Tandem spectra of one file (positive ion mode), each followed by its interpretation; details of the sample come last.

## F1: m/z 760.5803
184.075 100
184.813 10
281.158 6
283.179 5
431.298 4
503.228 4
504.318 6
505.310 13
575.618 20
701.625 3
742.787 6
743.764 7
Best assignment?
PC 34:1, C42H82NO8P, [M+H]+; phosphatidylcholine by its class-specific fragments. It comes off at 29.1 min.

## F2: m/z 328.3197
97.101 4
267.268 10 C18H35O+ (loss of C2H7NO)
268.300 100 C18H38N+ (loss of C2H4O2)
298.311 3
300.311 3
310.310 99 C20H40NO+ (loss of H2O)
328.321 42 C20H42NO2+ (precursor)
Best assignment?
Likely formula C20H41NO2 ([M+H]+, ion C20H42NO2+). It comes off at 28.3 min.
Ranked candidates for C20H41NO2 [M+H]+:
- N-[(2S,3R)-3-hydroxyoctadecan-2-yl]acetamide, CCCCCCCCCCCCCCCC(O)C(C)NC(C)=O: 0.10
- N-(18-hydroxyoctadecyl)acetamide, CC(=O)NCCCCCCCCCCCCCCCCCCO: 0.07
- NAE 18:0, CCCCCCCCCCCCCCCCCC(=O)NCCO: 0.04
- other: 0.79

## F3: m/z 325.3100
95.086 11 C7H11+
97.101 11 C7H13+
109.101 20 C8H13+
111.117 10 C8H15+
121.101 6 C9H13+
123.117 17 C9H15+
125.096 5 C8H13O+
137.132 7 C10H17+ (loss of C11H24O2)
149.132 10 C11H17+ (loss of C10H24O2)
151.148 6 C11H19+ (loss of C10H22O2)
163.148 6 C12H19+ (loss of C9H22O2)
289.288 8 C21H37+ (loss of 2 H2O)
307.300 10 C21H39O+ (loss of H2O)
325.309 100 C21H41O2+ (precursor)
Best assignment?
Likely formula C21H40O2 ([M+H]+, ion C21H41O2+). It comes off at 28.8 min.

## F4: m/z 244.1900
95.086 8 C7H11+ (loss of C6H15NO3)
97.101 19 C7H13+ (loss of C6H13NO3)
107.086 11 C8H11+ (loss of C5H15NO3)
111.081 8 C7H11O+ (loss of C6H15NO2)
121.101 12 C9H13+ (loss of C4H13NO3)
125.096 5 C8H13O+ (loss of C5H13NO2)
133.101 6 C10H13+ (loss of C3H13NO3)
163.148 93 C12H19+ (loss of CH7NO3)
181.159 100 C12H21O+ (loss of CH5NO2)
191.144 6 C13H19O+ (loss of 2 H2O + NH3)
198.185 16 C12H24NO+ (loss of CH2O2)
209.153 24 C13H21O2+ (loss of H2O + NH3)
227.164 42 C13H23O3+ (loss of NH3)
244.193 23 C13H26NO3+ (precursor)
Identity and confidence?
The ion is C13H26NO3+. It comes off at 27.6 min.

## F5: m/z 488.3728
123.080 10 C8H11O+
135.080 18 C9H11O+
149.096 21 C10H13O+
149.132 9 C11H17+
163.148 10 C12H19+
177.091 15 C11H13O2+
181.086 9 C10H13O3+
187.148 9 C14H19+
191.143 14 C13H19O+
195.101 10 C11H15O3+
205.158 48 C14H21O+
215.143 9 C15H19O+
233.153 100 C15H21O2+
251.164 94 C15H23O3+
Identity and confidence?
The ion is C30H50NO4+. It comes off at 31.8 min.

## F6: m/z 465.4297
95.086 28 C7H11+
97.101 25 C7H13+
109.101 64 C8H13+
111.081 16 C7H11O+
111.117 22 C8H15+
123.117 43 C9H15+
137.132 25 C10H17+
139.112 12 C9H15O+
151.148 40 C11H19+
163.148 17 C12H19+
165.164 12 C12H21+
191.179 12 C14H23+
429.409 17 C30H53O+ (loss of 2 H2O)
447.419 100 C30H55O2+ (loss of H2O)
Best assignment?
The ion is C30H57O3+. It comes off at 32.4 min.

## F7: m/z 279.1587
95.086 4 C7H11+ (loss of C9H12O4)
109.101 3
149.023 100 C8H5O3+ (loss of C8H18O)
261.257 4
Which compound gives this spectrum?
Likely formula C16H22O4 ([M+H]+, ion C16H23O4+). Class: Benzene and substituted derivatives. It comes off at 33.0 min.
Ranked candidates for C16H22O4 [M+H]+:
- Dibutyl phthalate, CCCCOC(=O)c1ccccc1C(=O)OCCCC: 0.15
- Diisobutyl phthalate, CC(C)COC(=O)c1ccccc1C(=O)OCC(C)C: 0.09
- MEHP, CCCCC(CC)COC(=O)c1ccccc1C(=O)O: 0.05
- other: 0.71

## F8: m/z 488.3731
135.081 19 C9H11O+
149.096 13 C10H13O+
149.132 9 C11H17+
163.148 12 C12H19+
177.091 9 C11H13O2+
181.086 10 C10H13O3+
191.143 15 C13H19O+
195.138 23 C12H19O2+
205.158 54 C14H21O+
209.153 17 C13H21O2+
215.143 13 C15H19O+
233.154 98 C15H21O2+
251.164 100 C15H23O3+
345.206 16 C21H29O4+ (loss of C9H21N)
What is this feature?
The ion is C30H50NO4+. It comes off at 32.8 min.

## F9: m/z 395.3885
95.086 44 C7H11+
97.101 62 C7H13+
109.101 80 C8H13+
111.117 68 C8H15+
123.117 81 C9H15+
125.132 22 C9H17+
127.112 26 C8H15O+
137.132 49 C10H17+
149.132 20 C11H17+
151.148 100 C11H19+
165.164 35 C12H21+
167.143 13 C11H19O+
191.179 25 C14H23+
193.195 14 C14H25+
What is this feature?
Likely formula C26H50O2 ([M+H]+, ion C26H51O2+). It comes off at 32.9 min.

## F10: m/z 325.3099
95.086 100 C7H11+
97.065 26 C6H9O+
97.101 68 C7H13+
109.101 87 C8H13+
111.117 43 C8H15+
121.101 40 C9H13+
123.117 58 C9H15+
135.080 26
135.117 25 C10H15+ (loss of C11H26O2)
137.132 23 C10H17+ (loss of C11H24O2)
149.133 24 C11H17+ (loss of C10H24O2)
163.148 22 C12H19+ (loss of C9H22O2)
293.295 61
297.221 38
What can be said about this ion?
Likely formula C21H40O2 ([M+H]+, ion C21H41O2+). It comes off at 31.0 min.

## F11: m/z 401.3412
95.086 7 C7H11+
97.065 27 C6H9O+
109.101 6 C8H13+
149.096 6 C10H13O+
175.112 5 C12H15O+
177.127 36 C12H17O+
207.211 7 C15H27+ (loss of C12H18O2)
215.143 6
229.159 6 C16H21O+ (loss of C11H24O)
257.190 9 C18H25O+ (loss of C9H20O)
271.206 9 C19H27O+ (loss of C8H18O)
365.321 23 C27H41+ (loss of 2 H2O)
383.331 98 C27H43O+ (loss of H2O)
401.341 100 C27H45O2+ (precursor)
What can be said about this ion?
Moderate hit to 7-alpha-hydroxy-4-cholesten-3-one, C12(C)CCC3C(C(O)CC4=CC(=O)CCC43C)C1CCC2C(C)CCCC(C)C; C27H44O2 as [M+H]+. The formula is firmer than the structure. The isomer 7alpha-Hydroxy-4-cholesten-3-one (CC(C)CCCC(C)C1CCC2C3C(O)C=C4CC(=O)CCC4(C)C3CCC12C) fits about as well. Belongs to Lipids and lipid-like molecules > Steroids and steroid derivatives. It comes off at 32.3 min.

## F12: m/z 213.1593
96.081 7 C6H10N+ (loss of C5H11NO2)
98.097 50 C6H12N+ (loss of C5H9NO2)
112.112 42 C7H14N+ (loss of C4H7NO2)
114.091 3
138.128 23 C9H16N+ (loss of C2H5NO2)
153.139 100 C9H17N2+ (loss of C2H4O2)
213.159 70 C11H21N2O2+ (precursor)
What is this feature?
The ion is C11H21N2O2+. It comes off at 28.2 min.

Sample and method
Organism: Homo sapiens
Mass spectrometer: LTQ Orbitrap Velos
Preparation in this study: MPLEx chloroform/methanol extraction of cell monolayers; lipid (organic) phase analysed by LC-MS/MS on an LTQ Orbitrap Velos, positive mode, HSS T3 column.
Treatment: icMERS-CoV infection
Time: 0 h
Material: primary human airway epithelial cells
Method: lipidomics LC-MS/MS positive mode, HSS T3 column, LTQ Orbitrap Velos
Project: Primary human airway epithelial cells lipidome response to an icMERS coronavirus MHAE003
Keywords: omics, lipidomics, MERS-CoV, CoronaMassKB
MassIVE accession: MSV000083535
